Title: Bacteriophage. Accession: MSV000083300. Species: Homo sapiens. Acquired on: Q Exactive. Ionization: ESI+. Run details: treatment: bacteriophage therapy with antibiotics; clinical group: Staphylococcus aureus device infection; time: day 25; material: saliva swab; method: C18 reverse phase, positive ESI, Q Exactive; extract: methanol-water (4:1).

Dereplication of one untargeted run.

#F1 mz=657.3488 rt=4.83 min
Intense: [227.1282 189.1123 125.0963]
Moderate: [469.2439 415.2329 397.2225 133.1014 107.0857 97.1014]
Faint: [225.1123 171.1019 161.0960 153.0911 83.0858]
C33H53O13+; most likely C33H52O13 as [M+H]+. No structure assigned. Class: Carboxylic acids and derivatives. Confidence 0.92.
Peak assignments: m/z 469.2439 C24H37O9+ loss of C9H16O4; m/z 415.2329 C21H35O8+; m/z 397.2225 C21H33O7+; m/z 227.1282 C12H19O4+; m/z 225.1123 C12H17O4+; m/z 189.1123 C9H17O4+; m/z 171.1019 C9H15O3+; m/z 161.0960 C11H13O+; m/z 153.0911 C9H13O2+; m/z 133.1014 C10H13+; m/z 125.0963 C8H13O+; m/z 107.0857 C8H11+; m/z 97.1014 C7H13+; m/z 83.0858 C6H11+

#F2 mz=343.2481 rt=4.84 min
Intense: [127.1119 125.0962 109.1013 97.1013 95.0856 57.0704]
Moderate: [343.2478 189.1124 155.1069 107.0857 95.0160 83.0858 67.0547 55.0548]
Ion formula C19H35O5+; adduct and structure open. Confidence 1.00.
Peak assignments: m/z 343.2478 precursor; m/z 189.1124 C9H17O4+ loss of C10H18O; m/z 155.1069 C9H15O2+ loss of C10H20O3; m/z 127.1119 C8H15O+; m/z 125.0962 C8H13O+; m/z 109.1013 C8H13+; m/z 107.0857 C8H11+; m/z 97.1013 C7H13+; m/z 95.0856 C7H11+; m/z 83.0858 C6H11+; m/z 67.0547 C5H7+; m/z 57.0704 C4H9+; m/z 55.0548 C4H7+

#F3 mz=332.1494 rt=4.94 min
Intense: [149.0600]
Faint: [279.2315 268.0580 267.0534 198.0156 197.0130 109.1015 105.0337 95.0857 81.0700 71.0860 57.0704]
Diethylene glycol dibenzoate, O=C(OCCOCCOC(=O)c1ccccc1)c1ccccc1; C18H18O5, [M+NH4]+. No standard was run. Class: Benzene and substituted derivatives. Confidence 0.91.
Possible structures for C18H18O5 [M+NH4]+ (probability): Diethylene glycol dibenzoate, O=C(OCCOCCOC(=O)c1ccccc1)c1ccccc1: 0.91; something else: 0.09
Peak assignments: m/z 149.0600 C9H9O2+ (*CCOC(=O)c1ccccc1); m/z 105.0337 C7H5O+ benzoyl

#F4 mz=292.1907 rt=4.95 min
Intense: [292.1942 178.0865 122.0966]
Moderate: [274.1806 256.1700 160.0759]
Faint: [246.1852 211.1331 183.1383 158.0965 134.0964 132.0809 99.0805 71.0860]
No annotation.

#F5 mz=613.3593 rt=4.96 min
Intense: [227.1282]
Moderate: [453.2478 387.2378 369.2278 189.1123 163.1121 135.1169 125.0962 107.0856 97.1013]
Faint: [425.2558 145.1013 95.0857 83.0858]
C32H53O11+; most likely C32H52O11 as [M+H]+. No structure assigned. Confidence 0.92.
Peak assignments: m/z 453.2478 C24H37O8+ loss of C8H16O3; m/z 387.2378 C20H35O7+; m/z 369.2278 C20H33O6+; m/z 227.1282 C12H19O4+; m/z 189.1123 C9H17O4+; m/z 163.1121 C11H15O+; m/z 145.1013 C11H13+; m/z 135.1169 C10H15+; m/z 125.0962 C8H13O+; m/z 107.0856 C8H11+; m/z 97.1013 C7H13+; m/z 95.0857 C7H11+; m/z 83.0858 C6H11+

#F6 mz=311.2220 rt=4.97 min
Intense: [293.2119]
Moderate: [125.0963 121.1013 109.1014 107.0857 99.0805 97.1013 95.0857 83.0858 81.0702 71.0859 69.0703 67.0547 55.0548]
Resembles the [M+H]+ spectrum of FA 18:2;O (m/z 297.2424); the precursor differs by +O -H2. So [M+H]+ of C18H30O4. The link is tentative.
Peak assignments: m/z 293.2119 C18H29O3+ loss of H2O; m/z 125.0963 C8H13O+ loss of C10H18O3; m/z 121.1013 C9H13+ loss of C9H18O4; m/z 109.1014 C8H13+; m/z 107.0857 C8H11+; m/z 99.0805 C6H11O+; m/z 97.1013 C7H13+; m/z 95.0857 C7H11+; m/z 83.0858 C6H11+; m/z 81.0702 C6H9+; m/z 71.0859 C5H11+; m/z 69.0703 C5H9+; m/z 67.0547 C5H7+; m/z 55.0548 C4H7+

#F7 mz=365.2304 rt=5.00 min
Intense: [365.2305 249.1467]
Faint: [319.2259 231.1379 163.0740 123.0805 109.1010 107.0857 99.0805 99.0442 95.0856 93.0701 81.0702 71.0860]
Ion formula C19H34NaO5+; adduct and structure open. Another ion of the same compound would help confirm this. Confidence 0.90.
Peak assignments: m/z 365.2305 precursor; m/z 319.2259 C18H32NaO3+ loss of CH2O2; m/z 249.1467 C13H22NaO3+ loss of C6H12O2; m/z 163.0740 C8H12NaO2+; m/z 123.0805 C8H11O+; m/z 109.1010 C8H13+; m/z 107.0857 C8H11+; m/z 99.0805 C6H11O+; m/z 99.0442 C5H7O2+; m/z 95.0856 C7H11+; m/z 93.0701 C7H9+; m/z 81.0702 C6H9+; m/z 71.0860 C5H11+

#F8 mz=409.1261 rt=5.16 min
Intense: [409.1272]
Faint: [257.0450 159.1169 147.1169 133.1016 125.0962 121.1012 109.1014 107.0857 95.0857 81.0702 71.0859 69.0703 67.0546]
Ion formula probably C21H22NaO7+. Confidence 0.59.
Peak assignments: m/z 409.1272 precursor; m/z 257.0450 C14H9O5+ loss of C7H13NaO2; m/z 159.1169 C12H15+; m/z 147.1169 C11H15+; m/z 133.1016 C10H13+; m/z 125.0962 C8H13O+; m/z 121.1012 C9H13+; m/z 109.1014 C8H13+; m/z 107.0857 C8H11+; m/z 95.0857 C7H11+; m/z 81.0702 C6H9+; m/z 71.0859 C5H11+; m/z 69.0703 C5H9+; m/z 67.0546 C5H7+

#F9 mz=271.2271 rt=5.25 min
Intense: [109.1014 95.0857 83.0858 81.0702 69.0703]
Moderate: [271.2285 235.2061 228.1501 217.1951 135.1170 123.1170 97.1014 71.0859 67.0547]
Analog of 8-hydroxy-8-(3-octyloxiran-2-yl)octanoic acid (CCCCCCCCC1OC1C(O)CCCCCCC(=O)O); mass difference -44.0262, -C2H4O. That gives C16H30O3 ([M+H]+). The link is tentative.
Peak assignments: m/z 271.2285 precursor; m/z 235.2061 C16H27O+ loss of 2 H2O; m/z 217.1951 C16H25+ loss of 3 H2O; m/z 135.1170 C10H15+ loss of C6H16O3; m/z 123.1170 C9H15+ loss of C7H16O3; m/z 109.1014 C8H13+ loss of C8H18O3; m/z 97.1014 C7H13+ loss of C9H18O3; m/z 95.0857 C7H11+ loss of C9H20O3; m/z 83.0858 C6H11+ loss of C10H20O3; m/z 81.0702 C6H9+ loss of C10H22O3; m/z 71.0859 C5H11+; m/z 69.0703 C5H9+; m/z 67.0547 C5H7+

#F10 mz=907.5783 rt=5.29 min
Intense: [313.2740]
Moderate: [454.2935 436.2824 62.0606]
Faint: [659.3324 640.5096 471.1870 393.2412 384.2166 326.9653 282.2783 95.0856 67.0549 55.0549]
Ion formula C42H89N2O14P2+; adduct and structure open. Class: Glycerophospholipids. Confidence 0.99.
Peak assignments: m/z 454.2935 C21H45NO7P+; m/z 436.2824 C21H43NO6P+; m/z 393.2412 C19H38O6P+; m/z 313.2740 C19H37O3+; m/z 62.0606 C2H8NO+

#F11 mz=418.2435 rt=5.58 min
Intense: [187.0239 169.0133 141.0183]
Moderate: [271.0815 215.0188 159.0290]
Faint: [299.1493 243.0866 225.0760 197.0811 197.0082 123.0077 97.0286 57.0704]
C20H36NO8+; most likely C20H32O8 as [M+NH4]+. No structure assigned. Class: Carboxylic acids and derivatives. Confidence 0.98.
Peak assignments: m/z 299.1493 C15H23O6+ loss of C5H13NO2; m/z 243.0866 C11H15O6+ loss of C9H21NO2; m/z 225.0760 C11H13O5+ loss of C9H23NO3; m/z 215.0188 C8H7O7+; m/z 187.0239 C7H7O6+; m/z 169.0133 C7H5O5+; m/z 159.0290 C6H7O5+; m/z 141.0183 C6H5O4+; m/z 57.0704 C4H9+

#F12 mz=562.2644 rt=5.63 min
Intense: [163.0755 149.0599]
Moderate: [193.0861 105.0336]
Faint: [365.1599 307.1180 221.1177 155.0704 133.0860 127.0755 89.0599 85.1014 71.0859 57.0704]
C29H40NO10+; most likely C29H36O10 as [M+NH4]+. No structure assigned. Confidence 0.90.
Peak assignments: m/z 365.1599 C19H25O7+ loss of C10H15NO3; m/z 193.0861 C11H13O3+; m/z 163.0755 C10H11O2+; m/z 149.0599 C9H9O2+; m/z 127.0755 C7H11O2+; m/z 105.0336 C7H5O+; m/z 89.0599 C4H9O2+
